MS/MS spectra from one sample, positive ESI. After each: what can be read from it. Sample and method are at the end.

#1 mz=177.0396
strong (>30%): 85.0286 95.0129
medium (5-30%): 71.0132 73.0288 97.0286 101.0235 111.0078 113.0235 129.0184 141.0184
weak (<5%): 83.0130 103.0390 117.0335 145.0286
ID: [M+H]+, C6H8O6, C1(O)=C(O)C(C(O)CO)OC1=O, Ascorbic acid [level 2] Alternative with the same formula: OCC(O)c1oc(O)c(O)c1O. Class: Organoheterocyclic compounds > Dihydrofurans. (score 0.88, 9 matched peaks). tR 101 s.
Peak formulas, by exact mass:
- 141.0184 C6H5O4+
- 129.0184 C5H5O4+
- 113.0235 C5H5O3+
- 111.0078 C5H3O3+
- 101.0235 C4H5O3+
- 97.0286 C5H5O2+
- 95.0129 C5H3O2+
- 85.0286 C4H5O2+
- 83.0130 C4H3O2+
- 73.0288 C3H5O2+
- 71.0132 C3H3O2+

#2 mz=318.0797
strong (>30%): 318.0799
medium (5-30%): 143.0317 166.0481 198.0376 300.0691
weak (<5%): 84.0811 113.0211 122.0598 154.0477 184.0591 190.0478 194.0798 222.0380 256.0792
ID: C10H17NNaO9+; most likely C10H17NO9 as [M+Na]+. No structure assigned. tR 102 s.
Peak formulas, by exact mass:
- 318.0799 C10H17NNaO9+ (precursor)
- 300.0691 C10H15NNaO8+
- 256.0792 C9H15NNaO6+
- 198.0376 C6H9NNaO5+
- 194.0798 C8H13NNaO3+
- 184.0591 C6H11NNaO4+
- 166.0481 C6H9NNaO3+
- 154.0477 C5H9NNaO3+
- 143.0317 C4H8NaO4+
- 122.0598 C7H8NO+
- 113.0211 C3H6NaO3+
- 84.0811 C5H10N+

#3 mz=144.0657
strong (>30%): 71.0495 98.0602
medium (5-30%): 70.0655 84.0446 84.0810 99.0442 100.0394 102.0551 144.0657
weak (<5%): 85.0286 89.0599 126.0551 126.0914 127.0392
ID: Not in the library, but it fragments like Phloroglucinol (Oc1cc(O)cc(O)c1) offset by +17.0265 = +H3N. That gives C6H10NO3+. The scaffold is a hypothesis. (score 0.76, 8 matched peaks). tR 105 s.
Peak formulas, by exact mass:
- 144.0657 C6H10NO3+ (precursor)
- 127.0392 C6H7O3+
- 126.0551 C6H8NO2+
- 99.0442 C5H7O2+
- 98.0602 C5H8NO+
- 84.0446 C4H6NO+
- 71.0495 C4H7O+
- 70.0655 C4H8N+

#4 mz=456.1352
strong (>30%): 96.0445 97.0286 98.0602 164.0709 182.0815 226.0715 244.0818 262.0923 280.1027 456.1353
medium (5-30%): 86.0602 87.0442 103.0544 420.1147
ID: The ion is C16H26NO14+. Class: Carboxylic acids and derivatives. tR 106 s.
Peak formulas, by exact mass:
- 456.1353 C16H26NO14+ (precursor)
- 420.1147 C16H22NO12+
- 280.1027 C10H18NO8+
- 262.0923 C10H16NO7+
- 244.0818 C10H14NO6+
- 226.0715 C10H12NO5+
- 182.0815 C9H12NO3+
- 164.0709 C9H10NO2+
- 103.0544 C8H7+
- 98.0602 C5H8NO+
- 97.0286 C5H5O2+
- 96.0445 C5H6NO+
- 87.0442 C4H7O2+
- 86.0602 C4H8NO+

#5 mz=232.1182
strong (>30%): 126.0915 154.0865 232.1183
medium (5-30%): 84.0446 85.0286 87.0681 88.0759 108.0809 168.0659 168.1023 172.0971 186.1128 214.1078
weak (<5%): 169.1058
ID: C10H18NO5+; most likely C10H17NO5 as [M+H]+. No structure assigned. Class: Carboxylic acids and derivatives. tR 106 s.
Peak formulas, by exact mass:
- 232.1183 C10H18NO5+ (precursor)
- 214.1078 C10H16NO4+
- 186.1128 C9H16NO3+
- 172.0971 C8H14NO3+
- 168.1023 C9H14NO2+
- 168.0659 C8H10NO3+
- 154.0865 C8H12NO2+
- 126.0915 C7H12NO+
- 108.0809 C7H10N+
- 88.0759 C4H10NO+
- 85.0286 C4H5O2+
- 84.0446 C4H6NO+

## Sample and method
Organism or sample type: Solanum lycopersicum
MS platform: Q Exactive
Preparation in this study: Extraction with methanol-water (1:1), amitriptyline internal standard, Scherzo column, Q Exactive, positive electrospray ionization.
Extract: methanol-water (1:1)
Material: Core
Method: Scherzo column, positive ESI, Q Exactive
Project: Tomato Endophyte Positive Mode
Keywords: Tomato, Endophyte
